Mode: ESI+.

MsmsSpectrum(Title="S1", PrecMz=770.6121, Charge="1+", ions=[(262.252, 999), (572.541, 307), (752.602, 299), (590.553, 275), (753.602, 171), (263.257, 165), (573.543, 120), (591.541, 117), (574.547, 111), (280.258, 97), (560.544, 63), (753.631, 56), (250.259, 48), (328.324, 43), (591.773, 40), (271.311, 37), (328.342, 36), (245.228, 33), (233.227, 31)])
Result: Likely formula C44H83NO9 ([M+H]+, ion C44H84NO9+). tR 5.6 min. Energy setting: 20.

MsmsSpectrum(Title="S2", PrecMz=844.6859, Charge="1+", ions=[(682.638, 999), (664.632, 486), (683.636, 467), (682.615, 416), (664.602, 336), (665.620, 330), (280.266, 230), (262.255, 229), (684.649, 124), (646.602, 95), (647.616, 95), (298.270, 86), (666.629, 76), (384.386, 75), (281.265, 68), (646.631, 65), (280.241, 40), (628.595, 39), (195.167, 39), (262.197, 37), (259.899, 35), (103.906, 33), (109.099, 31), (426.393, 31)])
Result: Likely formula C48H93NO10 ([M+H]+, ion C48H94NO10+). tR 5.4 min. Energy setting: 20.

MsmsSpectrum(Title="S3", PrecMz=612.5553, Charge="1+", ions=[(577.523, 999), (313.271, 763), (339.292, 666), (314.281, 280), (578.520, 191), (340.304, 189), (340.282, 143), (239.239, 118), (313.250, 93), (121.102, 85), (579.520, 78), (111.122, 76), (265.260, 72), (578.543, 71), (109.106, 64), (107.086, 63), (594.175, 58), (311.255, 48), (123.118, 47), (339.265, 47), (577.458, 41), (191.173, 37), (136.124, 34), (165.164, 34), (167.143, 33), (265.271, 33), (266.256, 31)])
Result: [M+NH4]+ of DG 16:0_18:1, C37H70O5 (rule-based lipid annotation). tR 5.4 min. Energy setting: 20.

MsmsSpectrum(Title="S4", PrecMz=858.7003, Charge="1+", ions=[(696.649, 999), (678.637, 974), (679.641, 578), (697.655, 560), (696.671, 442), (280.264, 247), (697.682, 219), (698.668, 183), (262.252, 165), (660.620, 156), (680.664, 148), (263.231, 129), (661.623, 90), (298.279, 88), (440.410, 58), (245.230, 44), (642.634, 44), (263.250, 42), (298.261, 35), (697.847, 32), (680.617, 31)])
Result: Likely formula C49H95NO10 ([M+H]+, ion C49H96NO10+). Likely class: Sphingolipids. tR 5.5 min. Energy setting: 20.

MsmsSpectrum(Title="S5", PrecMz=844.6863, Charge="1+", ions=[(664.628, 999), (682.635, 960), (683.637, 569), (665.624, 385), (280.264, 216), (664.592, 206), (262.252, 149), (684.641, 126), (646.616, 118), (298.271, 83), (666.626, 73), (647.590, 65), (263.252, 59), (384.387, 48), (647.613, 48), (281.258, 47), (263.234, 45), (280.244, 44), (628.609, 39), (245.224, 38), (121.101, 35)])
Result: Likely formula C48H93NO10 ([M+H]+, ion C48H94NO10+). tR 5.3 min. Energy setting: 20.

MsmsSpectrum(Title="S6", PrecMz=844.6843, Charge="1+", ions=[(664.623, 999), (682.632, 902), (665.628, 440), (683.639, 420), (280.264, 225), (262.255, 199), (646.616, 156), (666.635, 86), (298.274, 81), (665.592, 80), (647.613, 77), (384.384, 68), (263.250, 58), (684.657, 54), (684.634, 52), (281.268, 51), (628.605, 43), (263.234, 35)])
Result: Likely formula C48H93NO10 ([M+H]+, ion C48H94NO10+). tR 5.3 min. Energy setting: 20.

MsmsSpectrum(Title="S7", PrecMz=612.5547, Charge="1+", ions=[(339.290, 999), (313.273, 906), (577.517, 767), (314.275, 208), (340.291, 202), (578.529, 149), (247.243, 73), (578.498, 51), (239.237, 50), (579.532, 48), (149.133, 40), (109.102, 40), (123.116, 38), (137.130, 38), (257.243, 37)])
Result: DG 16:0_18:1, C37H70O5, [M+NH4]+; diacylglycerol by its class-specific fragments. tR 5.4 min. Energy setting: 20.

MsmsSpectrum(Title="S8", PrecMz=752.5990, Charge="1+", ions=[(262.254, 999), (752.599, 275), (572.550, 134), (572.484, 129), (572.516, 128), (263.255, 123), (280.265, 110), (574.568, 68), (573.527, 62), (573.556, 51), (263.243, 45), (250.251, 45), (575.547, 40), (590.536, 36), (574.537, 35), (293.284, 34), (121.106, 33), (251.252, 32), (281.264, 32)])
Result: Composition C44H82NO8+; not identified further. tR 5.6 min. Energy setting: 20.

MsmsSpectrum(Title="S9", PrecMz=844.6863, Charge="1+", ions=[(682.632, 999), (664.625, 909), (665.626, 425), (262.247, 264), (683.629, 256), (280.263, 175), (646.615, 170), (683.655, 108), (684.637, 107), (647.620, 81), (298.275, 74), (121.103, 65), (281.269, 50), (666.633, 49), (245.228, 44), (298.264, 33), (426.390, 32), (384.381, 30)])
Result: Likely formula C48H93NO10 ([M+H]+, ion C48H94NO10+). tR 5.3 min. Energy setting: 20.

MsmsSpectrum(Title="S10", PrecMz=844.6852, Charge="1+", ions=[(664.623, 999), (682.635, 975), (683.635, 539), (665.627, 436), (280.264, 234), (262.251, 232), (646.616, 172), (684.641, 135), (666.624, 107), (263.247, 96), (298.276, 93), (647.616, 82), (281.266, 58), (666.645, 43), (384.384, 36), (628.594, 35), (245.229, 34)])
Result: Likely formula C48H93NO10 ([M+H]+, ion C48H94NO10+). tR 5.2 min. Energy setting: 20.

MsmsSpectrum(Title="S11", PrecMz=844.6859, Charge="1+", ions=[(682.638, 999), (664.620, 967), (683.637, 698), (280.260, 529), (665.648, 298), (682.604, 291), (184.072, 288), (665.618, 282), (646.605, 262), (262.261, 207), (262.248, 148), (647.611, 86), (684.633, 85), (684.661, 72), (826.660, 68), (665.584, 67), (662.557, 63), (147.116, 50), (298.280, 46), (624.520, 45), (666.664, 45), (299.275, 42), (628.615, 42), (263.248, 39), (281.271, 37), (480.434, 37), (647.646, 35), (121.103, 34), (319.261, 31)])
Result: Likely formula C48H93NO10 ([M+H]+, ion C48H94NO10+). tR 5.4 min. Energy setting: 20.

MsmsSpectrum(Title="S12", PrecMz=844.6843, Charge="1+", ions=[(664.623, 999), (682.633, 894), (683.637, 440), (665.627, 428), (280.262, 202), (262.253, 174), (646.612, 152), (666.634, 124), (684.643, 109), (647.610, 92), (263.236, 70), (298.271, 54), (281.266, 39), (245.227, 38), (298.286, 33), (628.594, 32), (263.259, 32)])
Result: Likely formula C48H93NO10 ([M+H]+, ion C48H94NO10+). tR 5.3 min. Energy setting: 20.

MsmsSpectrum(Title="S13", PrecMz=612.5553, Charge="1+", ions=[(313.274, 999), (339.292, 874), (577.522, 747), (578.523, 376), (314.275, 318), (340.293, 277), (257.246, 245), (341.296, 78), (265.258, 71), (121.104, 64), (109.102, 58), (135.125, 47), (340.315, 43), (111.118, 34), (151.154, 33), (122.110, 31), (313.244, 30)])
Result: Lipid: DG 16:0_18:1 (C37H70O5, [M+NH4]+). tR 5.4 min. Energy setting: 20.

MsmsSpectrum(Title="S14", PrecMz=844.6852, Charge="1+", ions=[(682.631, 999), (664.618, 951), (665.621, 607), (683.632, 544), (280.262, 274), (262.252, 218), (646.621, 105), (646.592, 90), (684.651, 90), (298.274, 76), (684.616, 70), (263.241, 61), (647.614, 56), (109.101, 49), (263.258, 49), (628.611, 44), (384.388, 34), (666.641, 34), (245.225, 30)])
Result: Likely formula C48H93NO10 ([M+H]+, ion C48H94NO10+). tR 5.2 min. Energy setting: 20.

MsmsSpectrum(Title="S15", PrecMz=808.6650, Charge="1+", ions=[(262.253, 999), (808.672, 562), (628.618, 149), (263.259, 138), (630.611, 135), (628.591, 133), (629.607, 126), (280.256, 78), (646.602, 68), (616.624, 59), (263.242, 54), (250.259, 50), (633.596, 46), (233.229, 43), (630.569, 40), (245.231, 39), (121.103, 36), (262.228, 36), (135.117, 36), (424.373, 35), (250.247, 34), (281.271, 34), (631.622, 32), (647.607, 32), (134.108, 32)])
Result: Likely formula C48H89NO8 ([M+H]+, ion C48H90NO8+). Likely class: Sphingolipids. tR 5.5 min. Energy setting: 20.

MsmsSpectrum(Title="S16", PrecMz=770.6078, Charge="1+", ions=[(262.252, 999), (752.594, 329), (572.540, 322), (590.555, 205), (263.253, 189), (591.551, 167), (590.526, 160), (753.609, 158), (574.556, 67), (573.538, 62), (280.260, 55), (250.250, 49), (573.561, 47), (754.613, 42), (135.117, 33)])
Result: [M+H]+ of HexCer 38:2;O3, C44H83NO9. tR 5.6 min. Energy setting: 20.

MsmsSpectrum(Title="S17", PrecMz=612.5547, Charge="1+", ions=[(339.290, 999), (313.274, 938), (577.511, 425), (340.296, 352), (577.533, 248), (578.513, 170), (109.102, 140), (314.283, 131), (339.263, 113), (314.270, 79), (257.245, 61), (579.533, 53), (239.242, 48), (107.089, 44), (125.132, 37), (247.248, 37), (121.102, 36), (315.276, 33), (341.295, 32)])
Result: Best ion formula, uncertain: C37H74NO5+. tR 5.4 min. Energy setting: 20.

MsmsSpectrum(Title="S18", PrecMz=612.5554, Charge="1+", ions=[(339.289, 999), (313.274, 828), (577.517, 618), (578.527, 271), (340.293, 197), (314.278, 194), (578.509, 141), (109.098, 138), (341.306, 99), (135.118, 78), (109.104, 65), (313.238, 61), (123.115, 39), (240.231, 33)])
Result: Fragments are those of a diacylglycerol. Mass fits DG 16:0_18:1, C37H70O5, as [M+NH4]+. tR 5.4 min. Energy setting: 20.

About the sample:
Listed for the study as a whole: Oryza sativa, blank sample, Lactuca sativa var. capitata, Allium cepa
MS platform: Waters Xevo G2 Q-Tof
Sample metadata: organism: Zingiber mioga; tissue: spike inflorescence
Data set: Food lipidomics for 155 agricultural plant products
